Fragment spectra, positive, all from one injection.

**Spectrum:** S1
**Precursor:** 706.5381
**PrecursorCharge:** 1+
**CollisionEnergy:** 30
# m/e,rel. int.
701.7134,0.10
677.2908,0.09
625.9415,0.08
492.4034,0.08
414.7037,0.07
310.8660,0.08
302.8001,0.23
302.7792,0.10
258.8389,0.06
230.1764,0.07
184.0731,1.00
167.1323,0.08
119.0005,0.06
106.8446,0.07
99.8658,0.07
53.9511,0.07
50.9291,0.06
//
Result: Level 3: PC 30:0 | C38H76NO8P | [M+H]+. Only the total of carbons and double bonds is known. tR 809 s.
Peak assignments: 230.1764: C12H24NO3+; 184.0731: C5H15NO4P+

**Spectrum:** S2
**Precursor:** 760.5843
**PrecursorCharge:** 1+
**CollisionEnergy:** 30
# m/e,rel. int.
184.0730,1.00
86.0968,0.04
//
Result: Likely formula C42H82NO8P ([M+H]+, ion C42H83NO8P+). tR 810 s.
Peak assignments: 184.0730: C5H15NO4P+; 86.0968: C5H12N+

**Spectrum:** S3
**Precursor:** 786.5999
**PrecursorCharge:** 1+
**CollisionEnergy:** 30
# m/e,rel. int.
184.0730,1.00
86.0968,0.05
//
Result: Ion formula C44H85NO8P+; adduct and structure open. tR 815 s.
Peak assignments: 184.0730: C5H15NO4P+; 86.0968: C5H12N+

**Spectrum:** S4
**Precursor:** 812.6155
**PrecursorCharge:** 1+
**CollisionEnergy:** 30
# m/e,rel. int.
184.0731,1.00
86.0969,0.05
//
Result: Lipid PC 38:3 (C46H86NO8P, [M+H]+); chains and positions are not fixed. tR 817 s.
Peak assignments: 184.0731: C5H15NO4P+; 86.0969: C5H12N+

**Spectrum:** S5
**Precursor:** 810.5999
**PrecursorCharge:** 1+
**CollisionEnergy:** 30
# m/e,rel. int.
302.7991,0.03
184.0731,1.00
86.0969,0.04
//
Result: PC 38:4, C46H84NO8P, [M+H]+; phosphatidylcholine by its class-specific fragments. tR 817 s.
Peak assignments: 184.0731: C5H15NO4P+; 86.0969: C5H12N+

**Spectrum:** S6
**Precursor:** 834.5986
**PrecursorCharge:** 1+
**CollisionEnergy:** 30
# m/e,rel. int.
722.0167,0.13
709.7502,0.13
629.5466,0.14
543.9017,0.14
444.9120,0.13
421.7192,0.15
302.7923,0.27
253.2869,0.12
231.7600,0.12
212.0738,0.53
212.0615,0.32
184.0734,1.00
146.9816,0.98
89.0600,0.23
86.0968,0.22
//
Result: Ion formula C46H86NNaO8P+; adduct and structure open. This ion alone may not settle the call. tR 817 s.
Peak assignments: 146.9816: C2H5NaO4P+; 86.0968: C5H12N+

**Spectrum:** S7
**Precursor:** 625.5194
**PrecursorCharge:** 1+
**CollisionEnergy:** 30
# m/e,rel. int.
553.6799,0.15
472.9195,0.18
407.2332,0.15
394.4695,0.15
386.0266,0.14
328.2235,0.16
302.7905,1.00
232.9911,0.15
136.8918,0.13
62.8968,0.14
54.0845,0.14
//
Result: Not annotated. tR 818 s.

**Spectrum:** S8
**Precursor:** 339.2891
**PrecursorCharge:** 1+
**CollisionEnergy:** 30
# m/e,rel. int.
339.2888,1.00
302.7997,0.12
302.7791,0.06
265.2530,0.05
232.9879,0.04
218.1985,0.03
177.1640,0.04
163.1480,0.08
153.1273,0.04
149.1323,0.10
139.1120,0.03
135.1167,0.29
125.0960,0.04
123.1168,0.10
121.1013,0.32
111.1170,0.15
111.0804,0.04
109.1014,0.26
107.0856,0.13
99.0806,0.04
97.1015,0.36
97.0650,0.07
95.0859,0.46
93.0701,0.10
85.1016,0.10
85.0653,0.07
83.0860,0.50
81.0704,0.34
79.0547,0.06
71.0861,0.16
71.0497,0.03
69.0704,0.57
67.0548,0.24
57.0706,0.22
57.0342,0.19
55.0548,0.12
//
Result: Ion formula C21H39O3+; adduct and structure open. tR 819 s.
Peak assignments: 339.2888: precursor; 265.2530: C18H33O+ loss of C3H6O2; 177.1640: C13H21+; 163.1480: C12H19+; 153.1273: C10H17O+; 149.1323: C11H17+; 139.1120: C9H15O+; 135.1167: C10H15+; 125.0960: C8H13O+; 123.1168: C9H15+; 121.1013: C9H13+; 111.1170: C8H15+; 111.0804: C7H11O+; 109.1014: C8H13+; 107.0856: C8H11+; 99.0806: C6H11O+; 97.1015: C7H13+; 97.0650: C6H9O+; 95.0859: C7H11+; 93.0701: C7H9+; 85.1016: C6H13+; 85.0653: C5H9O+; 83.0860: C6H11+; 81.0704: C6H9+; 79.0547: C6H7+; 71.0861: C5H11+; 71.0497: C4H7O+; 69.0704: C5H9+; 67.0548: C5H7+; 57.0706: C4H9+; 57.0342: C3H5O+; 55.0548: C4H7+

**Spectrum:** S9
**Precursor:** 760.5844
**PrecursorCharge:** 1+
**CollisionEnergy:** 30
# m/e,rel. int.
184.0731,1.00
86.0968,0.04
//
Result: Likely formula C42H82NO8P ([M+H]+, ion C42H83NO8P+). tR 821 s.
Peak assignments: 184.0731: C5H15NO4P+

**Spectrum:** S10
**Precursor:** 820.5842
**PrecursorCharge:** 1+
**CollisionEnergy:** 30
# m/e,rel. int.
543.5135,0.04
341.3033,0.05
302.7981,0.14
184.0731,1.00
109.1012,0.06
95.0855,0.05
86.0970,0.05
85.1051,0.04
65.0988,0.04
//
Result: Ion formula C47H83NO8P+; adduct and structure open. tR 822 s.
Peak assignments: 543.5135: C37H67O2+; 184.0731: C5H15NO4P+; 109.1012: C8H13+; 95.0855: C7H11+; 86.0970: C5H12N+

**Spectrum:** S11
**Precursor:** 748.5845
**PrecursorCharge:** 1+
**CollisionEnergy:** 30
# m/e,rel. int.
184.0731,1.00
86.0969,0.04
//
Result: Likely formula C41H82NO8P ([M+H]+, ion C41H83NO8P+). tR 822 s.
Peak assignments: 184.0731: C5H15NO4P+; 86.0969: C5H12N+

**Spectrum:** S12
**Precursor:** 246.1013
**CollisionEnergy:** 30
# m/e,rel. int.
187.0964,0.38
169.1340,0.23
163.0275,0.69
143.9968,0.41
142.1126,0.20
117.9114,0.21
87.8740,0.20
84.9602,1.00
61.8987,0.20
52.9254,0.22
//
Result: No annotation. tR 825 s.

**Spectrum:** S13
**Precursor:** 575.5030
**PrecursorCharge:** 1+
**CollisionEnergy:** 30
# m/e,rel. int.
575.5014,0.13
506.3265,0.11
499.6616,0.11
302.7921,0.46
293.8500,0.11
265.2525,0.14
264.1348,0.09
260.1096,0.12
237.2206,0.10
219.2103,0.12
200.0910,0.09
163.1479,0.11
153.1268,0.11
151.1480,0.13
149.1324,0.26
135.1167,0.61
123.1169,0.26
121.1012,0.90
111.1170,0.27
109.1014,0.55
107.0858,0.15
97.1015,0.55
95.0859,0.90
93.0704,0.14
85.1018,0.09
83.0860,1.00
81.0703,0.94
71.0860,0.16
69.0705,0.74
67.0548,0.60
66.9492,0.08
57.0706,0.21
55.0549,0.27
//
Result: Ion formula C37H67O4+; adduct and structure open. tR 825 s.
Peak assignments: 575.5014: precursor; 265.2525: C18H33O+; 219.2103: C16H27+; 163.1479: C12H19+; 153.1268: C10H17O+; 151.1480: C11H19+; 149.1324: C11H17+; 135.1167: C10H15+; 123.1169: C9H15+; 121.1012: C9H13+; 111.1170: C8H15+; 109.1014: C8H13+; 107.0858: C8H11+; 97.1015: C7H13+; 95.0859: C7H11+; 93.0704: C7H9+; 85.1018: C6H13+; 83.0860: C6H11+; 81.0703: C6H9+; 71.0860: C5H11+; 69.0705: C5H9+; 67.0548: C5H7+; 57.0706: C4H9+; 55.0549: C4H7+

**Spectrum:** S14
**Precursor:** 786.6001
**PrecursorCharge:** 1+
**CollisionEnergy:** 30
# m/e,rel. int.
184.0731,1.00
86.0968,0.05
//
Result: Ion formula C44H85NO8P+; adduct and structure open. tR 826 s.
Peak assignments: 184.0731: C5H15NO4P+; 86.0968: C5H12N+

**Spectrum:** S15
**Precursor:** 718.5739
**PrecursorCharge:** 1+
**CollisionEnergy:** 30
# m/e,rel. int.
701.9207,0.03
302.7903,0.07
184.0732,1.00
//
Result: Lipid: PC O-32:1 (C40H80NO7P, [M+H]+). tR 826 s.
Peak assignments: 184.0732: C5H15NO4P+

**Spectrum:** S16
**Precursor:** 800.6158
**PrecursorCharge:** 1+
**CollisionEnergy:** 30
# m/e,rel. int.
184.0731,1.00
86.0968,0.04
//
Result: Likely formula C45H86NO8P ([M+H]+, ion C45H87NO8P+). tR 827 s.
Peak assignments: 184.0731: C5H15NO4P+; 86.0968: C5H12N+

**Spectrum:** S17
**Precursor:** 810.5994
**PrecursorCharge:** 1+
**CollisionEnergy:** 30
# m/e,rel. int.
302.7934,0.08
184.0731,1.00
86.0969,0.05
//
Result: Fragments are those of a phosphatidylcholine. Mass fits PC 38:4, C46H84NO8P, as [M+H]+. tR 827 s.
Peak assignments: 184.0731: C5H15NO4P+; 86.0969: C5H12N+

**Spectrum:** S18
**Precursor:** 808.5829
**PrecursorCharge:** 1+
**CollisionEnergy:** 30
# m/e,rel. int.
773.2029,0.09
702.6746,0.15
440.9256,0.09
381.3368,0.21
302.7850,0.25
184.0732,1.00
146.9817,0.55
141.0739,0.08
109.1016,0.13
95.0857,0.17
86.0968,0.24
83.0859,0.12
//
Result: Ion formula C44H84NNaO8P+; adduct and structure open. This ion alone may not settle the call. tR 828 s.
Peak assignments: 381.3368: C24H45O3+; 146.9817: C2H5NaO4P+; 109.1016: C8H13+; 95.0857: C7H11+; 86.0968: C5H12N+; 83.0859: C6H11+

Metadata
Instrument: Thermo Q Exactive HF-X Orbitrap
Run type: pooled QC
Method: data-dependent MS2, positive mode
Sample metadata: chromatography: Reversed phase; Thermo Accucore C30 (150 x 2.1mm,2.6um); material: Hep3B Cells
Title: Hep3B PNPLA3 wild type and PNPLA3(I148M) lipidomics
